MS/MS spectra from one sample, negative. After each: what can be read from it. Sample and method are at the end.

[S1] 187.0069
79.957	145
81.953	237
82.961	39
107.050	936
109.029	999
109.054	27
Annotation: Composition C7H7O4S-; not identified further. Retention 0.9 min. CE 35.

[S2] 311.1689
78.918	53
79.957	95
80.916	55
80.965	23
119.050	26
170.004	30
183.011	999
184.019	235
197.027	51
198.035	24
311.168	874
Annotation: Ion C17H27O3S-, likely [M-H]- of C17H28O3S; structure open. Retention 0.9 min. CE 35.
Possible structures for C17H28O3S [M-H]- (probability): 4-undecan-3-ylbenzenesulfonic acid, CCCCCCCCC(CC)c1ccc(S(=O)(=O)O)cc1 (0.13) | 4-undecan-6-ylbenzenesulfonic acid, CCCCCC(CCCCC)c1ccc(S(=O)(=O)O)cc1 (0.11) | C11-LAS, CCCCCCC(CCCC)c1ccc(S(=O)(=O)O)cc1 (0.07) | 4-undecan-2-ylbenzenesulfonic acid, CCCCCCCCCC(C)c1ccc(S(=O)(=O)O)cc1 (0.07) | something else (0.62)

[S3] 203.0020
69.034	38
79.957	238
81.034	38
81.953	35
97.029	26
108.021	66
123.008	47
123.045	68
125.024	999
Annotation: Ion C7H7O5S-, likely [M-H]- of C7H8O5S; structure open. Retention 0.9 min. CE 35.

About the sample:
Species: Homo sapiens
Mass spectrometer: Thermo Orbitrap Fusion Lumos Tribrid
Preparation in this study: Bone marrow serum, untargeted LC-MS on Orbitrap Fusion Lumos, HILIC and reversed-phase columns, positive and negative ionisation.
Sample: clinical group: leukemia, long-term responder to CD19 CAR T therapy; time: day 28 after CAR T infusion; material: bone marrow serum; treatment: CD19 CAR T cell therapy; method: HILIC negative
Dataset: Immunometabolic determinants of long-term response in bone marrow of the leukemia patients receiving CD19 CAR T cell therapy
